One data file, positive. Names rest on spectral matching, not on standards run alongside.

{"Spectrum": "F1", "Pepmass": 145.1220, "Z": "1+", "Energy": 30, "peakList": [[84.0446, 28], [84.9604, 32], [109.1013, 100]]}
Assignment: Likely formula C8H16O2 ([M+H]+, ion C8H17O2+). Confidence 0.92. Eluted at 9.3 min.
Peak assignments: 109.1013 C8H13+ (loss of 2 H2O)

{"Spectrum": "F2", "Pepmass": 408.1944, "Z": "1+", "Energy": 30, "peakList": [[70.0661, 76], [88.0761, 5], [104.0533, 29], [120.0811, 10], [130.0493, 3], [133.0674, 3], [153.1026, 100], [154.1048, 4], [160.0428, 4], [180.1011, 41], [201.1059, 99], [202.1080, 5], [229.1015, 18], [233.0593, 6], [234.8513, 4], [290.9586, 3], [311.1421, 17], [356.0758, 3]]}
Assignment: Likely formula C20H29N3O4S ([M+H]+, ion C20H30N3O4S+). Likely class: Carboxylic acids and derivatives. Confidence 1.00. Eluted at 9.3 min.
Structure candidates for C20H29N3O4S [M+H]+, most likely first: COC(=O)C(Cc1ccccc1)NC(=O)C(CCSC)NC(=O)C1CCCN1 (in silico), p=22%; something else, p=78%
Peak assignments: 70.0661 C4H8N+; 88.0761 C4H10NO+; 104.0533 C4H10NS+; 120.0811 C8H10N+; 153.1026 C8H13N2O+; 201.1059 C9H17N2OS+; 233.0593 C8H13N2O4S+

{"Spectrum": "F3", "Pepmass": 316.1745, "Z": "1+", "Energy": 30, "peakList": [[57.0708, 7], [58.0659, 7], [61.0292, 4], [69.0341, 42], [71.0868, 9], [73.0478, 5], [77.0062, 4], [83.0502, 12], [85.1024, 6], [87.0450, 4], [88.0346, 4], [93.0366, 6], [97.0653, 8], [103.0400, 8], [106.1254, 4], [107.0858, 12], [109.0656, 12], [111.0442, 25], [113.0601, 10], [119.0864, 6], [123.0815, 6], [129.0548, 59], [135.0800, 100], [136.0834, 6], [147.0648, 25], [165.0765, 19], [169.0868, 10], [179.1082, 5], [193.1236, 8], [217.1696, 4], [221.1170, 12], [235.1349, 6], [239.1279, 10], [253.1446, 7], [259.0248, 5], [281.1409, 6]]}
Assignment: Likely formula C15H22O6 ([M+NH4]+, ion C15H26NO6+). Confidence 0.93. Eluted at 9.4 min.
Peak assignments: 57.0708 C4H9+; 61.0292 C2H5O2+; 69.0341 C4H5O+; 83.0502 C5H7O+; 85.1024 C6H13+; 87.0450 C4H7O2+; 97.0653 C6H9O+; 103.0400 C4H7O3+; 107.0858 C8H11+; 109.0656 C7H9O+; 111.0442 C6H7O2+; 113.0601 C6H9O2+; 119.0864 C9H11+; 123.0815 C8H11O+; 129.0548 C6H9O3+; 135.0800 C9H11O+; 147.0648 C6H11O4+; 165.0765 C6H13O5+; 169.0868 C9H13O3+; 193.1236 C12H17O2+; 221.1170 C13H17O3+ (loss of C2H9NO3); 239.1279 C13H19O4+ (loss of C2H7NO2); 253.1446 C14H21O4+ (loss of CH5NO2)

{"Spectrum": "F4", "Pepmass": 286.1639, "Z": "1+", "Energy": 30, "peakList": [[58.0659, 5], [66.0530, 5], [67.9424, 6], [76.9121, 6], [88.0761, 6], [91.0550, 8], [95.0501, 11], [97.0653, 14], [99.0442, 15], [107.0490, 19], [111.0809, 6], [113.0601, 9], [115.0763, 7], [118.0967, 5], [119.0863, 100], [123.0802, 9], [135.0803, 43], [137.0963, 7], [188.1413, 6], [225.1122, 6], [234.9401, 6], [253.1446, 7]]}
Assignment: Composition C14H24NO5+; not identified further. Confidence 1.00. Eluted at 9.4 min.
Peak assignments: 91.0550 C7H7+; 95.0501 C6H7O+; 97.0653 C6H9O+; 99.0442 C5H7O2+; 107.0490 C7H7O+; 111.0809 C7H11O+; 113.0601 C6H9O2+; 115.0763 C6H11O2+; 119.0863 C9H11+; 123.0802 C8H11O+; 135.0803 C9H11O+; 137.0963 C9H13O+; 225.1122 C12H17O4+ (loss of C2H7NO)

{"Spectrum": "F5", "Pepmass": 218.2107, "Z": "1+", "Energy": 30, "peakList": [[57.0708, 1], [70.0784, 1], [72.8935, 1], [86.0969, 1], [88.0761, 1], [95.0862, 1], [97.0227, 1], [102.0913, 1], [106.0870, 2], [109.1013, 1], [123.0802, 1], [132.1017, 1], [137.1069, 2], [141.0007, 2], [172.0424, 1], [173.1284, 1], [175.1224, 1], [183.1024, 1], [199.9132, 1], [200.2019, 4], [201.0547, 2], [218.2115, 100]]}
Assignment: Composition C12H28NO2+; not identified further. Confidence 0.93. Eluted at 9.5 min.
Structure candidates for C12H24O2 [M+NH4]+, most likely first: Dodecanoic acid, CCCCCCCCCCCC(=O)O, p=30%; Methyl undecanoate, CCCCCCCCCCC(=O)OC, p=7%; something else, p=63%
Peak assignments: 57.0708 C4H9+; 86.0969 C5H12N+; 88.0761 C4H10NO+; 95.0862 C7H11+; 102.0913 C5H12NO+; 106.0870 C4H12NO2+; 109.1013 C8H13+; 132.1017 C6H14NO2+ (loss of C6H14); 200.2019 C12H26NO+ (loss of H2O); 218.2115 precursor

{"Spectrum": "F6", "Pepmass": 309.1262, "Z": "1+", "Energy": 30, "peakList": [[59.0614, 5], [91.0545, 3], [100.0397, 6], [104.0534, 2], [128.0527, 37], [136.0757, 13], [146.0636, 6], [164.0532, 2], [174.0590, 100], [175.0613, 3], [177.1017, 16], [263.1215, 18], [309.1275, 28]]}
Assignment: Composition C15H21N2O3S+; not identified further. Likely class: Carboxylic acids and derivatives. Confidence 0.99. Eluted at 9.5 min.
Peak assignments: 59.0614 C2H7N2+; 100.0397 C4H6NO2+; 128.0527 C6H10NS+; 136.0757 C8H10NO+; 146.0636 C6H12NOS+; 174.0590 C7H12NO2S+; 263.1215 C14H19N2OS+ (loss of CH2O2); 309.1275 precursor

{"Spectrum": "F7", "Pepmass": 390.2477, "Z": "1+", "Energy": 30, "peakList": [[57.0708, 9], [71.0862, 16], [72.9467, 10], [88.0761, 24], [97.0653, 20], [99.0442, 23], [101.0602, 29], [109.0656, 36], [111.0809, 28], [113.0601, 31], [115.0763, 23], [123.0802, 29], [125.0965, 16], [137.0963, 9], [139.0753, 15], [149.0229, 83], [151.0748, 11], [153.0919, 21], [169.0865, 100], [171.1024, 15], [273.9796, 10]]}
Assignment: Composition C19H36NO7+; not identified further. Confidence 0.96. Eluted at 9.7 min.
Peak assignments: 57.0708 C4H9+; 71.0862 C5H11+; 97.0653 C6H9O+; 99.0442 C5H7O2+; 101.0602 C5H9O2+; 109.0656 C7H9O+; 111.0809 C7H11O+; 113.0601 C6H9O2+; 115.0763 C6H11O2+; 123.0802 C8H11O+; 125.0965 C8H13O+; 137.0963 C9H13O+; 139.0753 C8H11O2+; 149.0229 C8H5O3+; 153.0919 C9H13O2+; 169.0865 C9H13O3+; 171.1024 C9H15O3+

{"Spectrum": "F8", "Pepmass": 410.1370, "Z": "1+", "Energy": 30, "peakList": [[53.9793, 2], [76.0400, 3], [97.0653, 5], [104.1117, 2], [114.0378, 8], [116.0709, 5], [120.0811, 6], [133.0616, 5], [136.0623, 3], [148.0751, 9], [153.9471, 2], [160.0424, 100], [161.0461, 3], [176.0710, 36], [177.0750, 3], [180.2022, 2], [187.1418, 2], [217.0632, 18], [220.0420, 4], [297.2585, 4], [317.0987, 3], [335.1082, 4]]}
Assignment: Likely formula C18H23N3O6S ([M+H]+, ion C18H24N3O6S+). Likely class: Carboxylic acids and derivatives. Confidence 0.91. Eluted at 9.8 min.
Structure candidates for C18H23N3O6S [M+H]+, most likely first: CC1(C)SC(C(NC(=O)Cc2ccccc2)C(=O)NCC(=O)O)NC1C(=O)O (in silico), p=22%; something else, p=78%
Peak assignments: 97.0653 C6H9O+; 114.0378 C5H8NS+; 116.0709 C5H10NO2+; 120.0811 C8H10N+; 133.0616 C4H9N2O3+; 160.0424 C6H10NO2S+; 176.0710 C10H10NO2+

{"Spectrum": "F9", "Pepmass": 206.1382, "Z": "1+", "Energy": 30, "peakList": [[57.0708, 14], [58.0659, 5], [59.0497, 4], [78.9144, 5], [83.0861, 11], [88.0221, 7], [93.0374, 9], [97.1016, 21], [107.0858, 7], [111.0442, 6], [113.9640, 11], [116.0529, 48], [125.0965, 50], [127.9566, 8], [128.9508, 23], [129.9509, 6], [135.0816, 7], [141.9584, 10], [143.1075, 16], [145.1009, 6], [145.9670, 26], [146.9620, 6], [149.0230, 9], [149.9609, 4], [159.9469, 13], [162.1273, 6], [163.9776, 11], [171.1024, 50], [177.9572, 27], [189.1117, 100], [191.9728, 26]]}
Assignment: Likely formula C9H16O4 ([M+NH4]+, ion C9H20NO4+). Confidence 0.98. Eluted at 9.9 min.
Structure candidates for C9H16O4 [M+NH4]+, most likely first: Azelaic acid, O=C(O)CCCCCCCC(=O)O, p=15%; something else, p=85%
Peak assignments: 57.0708 C4H9+; 59.0497 C3H7O+; 83.0861 C6H11+; 97.1016 C7H13+; 107.0858 C8H11+ (loss of CH9NO4); 111.0442 C6H7O2+ (loss of C3H13NO2); 125.0965 C8H13O+ (loss of CH7NO3); 135.0816 C9H11O+ (loss of H9NO3); 143.1075 C8H15O2+ (loss of CH5NO2); 171.1024 C9H15O3+ (loss of H2O + NH3); 189.1117 C9H17O4+ (loss of NH3)

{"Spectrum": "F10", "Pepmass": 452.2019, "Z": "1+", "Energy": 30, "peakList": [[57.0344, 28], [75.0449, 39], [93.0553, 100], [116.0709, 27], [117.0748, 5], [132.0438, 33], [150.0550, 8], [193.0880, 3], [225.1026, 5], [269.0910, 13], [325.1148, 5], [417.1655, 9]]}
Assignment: Likely formula C21H26N2O8 ([M+NH4]+, ion C21H30N3O8+). Likely class: Benzene and substituted derivatives. Confidence 0.93. Eluted at 10.2 min.
Structure candidates for C21H26N2O8 [M+NH4]+, most likely first: O=C(Nc1ccc(Cc2ccc(NC(=O)OCC(O)CO)cc2)cc1)OCC(O)CO (in silico), p=21%; O=C(Nc1ccc(Cc2ccc(NC(=O)OC(CO)CO)cc2)cc1)OC(CO)CO, p=6%; something else, p=73%
Peak assignments: 57.0344 C3H5O+; 75.0449 C3H7O2+; 93.0553 C3H9O3+; 116.0709 C5H10NO2+; 132.0438 C8H6NO+; 150.0550 C8H8NO2+; 225.1026 C14H13N2O+; 269.0910 C12H15NO6+•; 417.1655 C21H25N2O7+ (loss of H2O + NH3)

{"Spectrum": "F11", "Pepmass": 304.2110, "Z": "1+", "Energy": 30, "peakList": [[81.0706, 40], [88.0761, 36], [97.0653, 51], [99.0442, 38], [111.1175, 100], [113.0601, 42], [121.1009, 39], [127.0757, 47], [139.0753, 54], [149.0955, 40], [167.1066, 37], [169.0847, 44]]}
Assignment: Composition C15H30NO5+; not identified further. Confidence 0.97. Eluted at 10.3 min.
Peak assignments: 81.0706 C6H9+; 97.0653 C6H9O+; 99.0442 C5H7O2+; 111.1175 C8H15+; 113.0601 C6H9O2+; 121.1009 C9H13+; 127.0757 C7H11O2+; 139.0753 C8H11O2+; 167.1066 C10H15O2+

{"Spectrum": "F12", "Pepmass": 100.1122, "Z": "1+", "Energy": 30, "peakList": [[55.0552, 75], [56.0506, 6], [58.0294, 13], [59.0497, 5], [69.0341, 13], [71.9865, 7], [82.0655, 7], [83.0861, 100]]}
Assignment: Level 2: Cyclohexylamine | C6H13N | [M+H]+ | C1CCCC(N)C1. Belongs to Organic nitrogen compounds / Organonitrogen compounds. Eluted at 10.6 min.
Peak assignments: 55.0552 C4H7+ (loss of C2H7N); 83.0861 C6H11+ (loss of NH3)

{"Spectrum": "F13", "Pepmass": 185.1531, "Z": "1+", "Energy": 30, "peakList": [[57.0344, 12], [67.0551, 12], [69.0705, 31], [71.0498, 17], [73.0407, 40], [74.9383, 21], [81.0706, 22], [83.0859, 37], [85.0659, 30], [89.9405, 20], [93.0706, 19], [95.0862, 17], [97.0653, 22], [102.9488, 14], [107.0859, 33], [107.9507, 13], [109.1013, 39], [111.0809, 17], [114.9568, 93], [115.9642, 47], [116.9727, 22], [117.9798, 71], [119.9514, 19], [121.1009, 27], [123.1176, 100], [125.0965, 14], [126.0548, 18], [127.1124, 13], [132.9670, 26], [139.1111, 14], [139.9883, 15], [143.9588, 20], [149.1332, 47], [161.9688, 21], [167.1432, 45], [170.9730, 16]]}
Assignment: Likely formula C11H20O2 ([M+H]+, ion C11H21O2+). Confidence 0.94. Eluted at 11.1 min.
Peak assignments: 57.0344 C3H5O+; 67.0551 C5H7+; 69.0705 C5H9+; 71.0498 C4H7O+; 81.0706 C6H9+; 83.0859 C6H11+; 85.0659 C5H9O+; 93.0706 C7H9+ (loss of C4H12O2); 95.0862 C7H11+ (loss of C4H10O2); 97.0653 C6H9O+ (loss of C5H12O); 107.0859 C8H11+ (loss of C3H10O2); 109.1013 C8H13+ (loss of C3H8O2); 111.0809 C7H11O+ (loss of C4H10O); 121.1009 C9H13+ (loss of C2H8O2); 123.1176 C9H15+ (loss of C2H6O2); 125.0965 C8H13O+ (loss of C3H8O); 127.1124 C8H15O+ (loss of C3H6O); 149.1332 C11H17+ (loss of 2 H2O); 167.1432 C11H19O+ (loss of H2O)

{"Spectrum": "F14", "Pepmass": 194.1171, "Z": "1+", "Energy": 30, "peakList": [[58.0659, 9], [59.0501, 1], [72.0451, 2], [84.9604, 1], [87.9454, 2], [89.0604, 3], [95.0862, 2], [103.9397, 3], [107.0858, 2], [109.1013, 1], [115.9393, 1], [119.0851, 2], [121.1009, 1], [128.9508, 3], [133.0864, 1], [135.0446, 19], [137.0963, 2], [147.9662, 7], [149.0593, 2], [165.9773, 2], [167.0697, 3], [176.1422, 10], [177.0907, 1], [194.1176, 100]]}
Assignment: Composition C11H16NO2+; not identified further. Confidence 0.93. Eluted at 11.3 min.
Structure candidates for C11H15NO2 [M+H]+, most likely first: 1,3-Benzodioxolylbutanamine, CCC(N)Cc1ccc2c(c1)OCO2, p=16%; CNC(C)Cc1cccc(C(=O)O)c1 (in silico), p=4%; CC(N)CCc1ccc2cc1OCO2, p=4%; something else, p=76%
Peak assignments: 58.0659 C3H8N+; 59.0501 C3H7O+; 72.0451 C3H6NO+; 95.0862 C7H11+ (loss of C4H5NO2); 107.0858 C8H11+ (loss of C3H5NO2); 109.1013 C8H13+ (loss of C3H3NO2); 119.0851 C9H11+ (loss of C2H5NO2); 121.1009 C9H13+ (loss of C2H3NO2); 135.0446 C8H7O2+ (loss of C3H9N); 137.0963 C9H13O+ (loss of C2H3NO); 149.0593 C9H9O2+ (loss of C2H7N); 177.0907 C11H13O2+ (loss of NH3); 194.1176 precursor

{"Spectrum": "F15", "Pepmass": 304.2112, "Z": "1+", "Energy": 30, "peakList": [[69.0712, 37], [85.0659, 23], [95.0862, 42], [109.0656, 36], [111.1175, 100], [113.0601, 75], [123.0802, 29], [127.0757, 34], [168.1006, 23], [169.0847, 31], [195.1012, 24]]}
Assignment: Composition C15H30NO5+; not identified further. Confidence 0.95. Eluted at 11.3 min.
Peak assignments: 85.0659 C5H9O+; 95.0862 C7H11+; 109.0656 C7H9O+; 111.1175 C8H15+; 113.0601 C6H9O2+; 123.0802 C8H11O+; 127.0757 C7H11O2+

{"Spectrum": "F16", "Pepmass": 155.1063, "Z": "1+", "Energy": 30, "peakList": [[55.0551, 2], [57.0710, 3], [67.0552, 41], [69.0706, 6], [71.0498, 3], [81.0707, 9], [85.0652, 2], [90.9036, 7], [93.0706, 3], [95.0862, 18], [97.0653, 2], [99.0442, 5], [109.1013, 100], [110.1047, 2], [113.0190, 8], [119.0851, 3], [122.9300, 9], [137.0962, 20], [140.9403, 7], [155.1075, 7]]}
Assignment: Likely formula C9H14O2 ([M+H]+, ion C9H15O2+). Confidence 0.79. Eluted at 11.5 min.
Structure candidates for C9H14O2 [M+H]+, most likely first: 5-pent-1-enyloxolan-2-one, CCCC=CC1CCC(=O)O1, p=20%; something else, p=80%
Peak assignments: 67.0552 C5H7+ (loss of C4H8O2); 69.0706 C5H9+ (loss of C4H6O2); 81.0707 C6H9+ (loss of C3H6O2); 95.0862 C7H11+ (loss of C2H4O2); 99.0442 C5H7O2+ (loss of C4H8); 109.1013 C8H13+ (loss of CH2O2); 137.0962 C9H13O+ (loss of H2O); 155.1075 precursor

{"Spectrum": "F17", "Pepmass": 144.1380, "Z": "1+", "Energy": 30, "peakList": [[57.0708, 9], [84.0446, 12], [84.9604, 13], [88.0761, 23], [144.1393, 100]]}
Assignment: Likely formula C8H17NO ([M+H]+, ion C8H18NO+). Confidence 0.98. Eluted at 11.8 min.
Structure candidates for C8H17NO [M+H]+, most likely first: Valnoctamide, CCC(C)C(CC)C(N)=O, p=16%; something else, p=84%
Peak assignments: 57.0708 C4H9+ (loss of C4H9NO); 88.0761 C4H10NO+ (loss of C4H8); 144.1393 precursor

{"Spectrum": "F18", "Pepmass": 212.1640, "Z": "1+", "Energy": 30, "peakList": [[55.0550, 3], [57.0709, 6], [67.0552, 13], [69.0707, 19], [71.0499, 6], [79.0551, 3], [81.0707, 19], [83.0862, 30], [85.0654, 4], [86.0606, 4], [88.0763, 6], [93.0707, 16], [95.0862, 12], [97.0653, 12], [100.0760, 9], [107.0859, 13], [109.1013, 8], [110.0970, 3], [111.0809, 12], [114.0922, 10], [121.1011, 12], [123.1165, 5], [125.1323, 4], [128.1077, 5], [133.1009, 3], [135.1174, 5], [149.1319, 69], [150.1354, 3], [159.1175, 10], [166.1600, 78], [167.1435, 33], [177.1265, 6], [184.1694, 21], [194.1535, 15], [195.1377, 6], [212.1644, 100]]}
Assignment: Composition C12H22NO2+; not identified further. Confidence 1.00. Eluted at 11.9 min.
Structure candidates, most likely first: azacyclotridecane-2,13-dione, O=C1CCCCCCCCCCC(=O)N1 as [M+H]+, p=16%; 12-amino-12-oxododecanoic acid, NC(=O)CCCCCCCCCCC(=O)O as [M+H-H2O]+ (in silico), p=9%; something else, p=75%
Peak assignments: 55.0550 C4H7+; 57.0709 C4H9+; 67.0552 C5H7+; 69.0707 C5H9+; 71.0499 C4H7O+; 79.0551 C6H7+; 81.0707 C6H9+; 83.0862 C6H11+; 85.0654 C5H9O+; 86.0606 C4H8NO+; 88.0763 C4H10NO+; 93.0707 C7H9+; 95.0862 C7H11+; 97.0653 C6H9O+; 100.0760 C5H10NO+; 107.0859 C8H11+; 109.1013 C8H13+; 111.0809 C7H11O+; 114.0922 C6H12NO+ (loss of C6H10O); 121.1011 C9H13+ (loss of C3H9NO2); 123.1165 C9H15+ (loss of C3H7NO2); 125.1323 C9H17+ (loss of C3H5NO2); 128.1077 C7H14NO+ (loss of C5H8O); 135.1174 C10H15+ (loss of C2H7NO2); 159.1175 C12H15+ (loss of 2 H2O + NH3); 166.1600 C11H20N+ (loss of CH2O2); 167.1435 C11H19O+ (loss of CH3NO); 184.1694 C11H22NO+ (loss of CO); 195.1377 C12H19O2+ (loss of NH3); 212.1644 precursor

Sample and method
Organism: Homo sapiens
Mass spectrometer: Agilent 6545 QTOF
Preparation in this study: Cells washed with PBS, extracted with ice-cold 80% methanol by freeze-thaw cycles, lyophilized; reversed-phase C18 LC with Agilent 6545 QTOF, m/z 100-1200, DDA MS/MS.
Run details: genotype: control (empty vector); strain: MDA-MB-231; material: breast cancer cells; extract: 80% methanol; chromatography: Reversed phase; Agilent InfityLab Poroshell 120 SB-C18 (100 x 2.1mm, 2.7um)
Project: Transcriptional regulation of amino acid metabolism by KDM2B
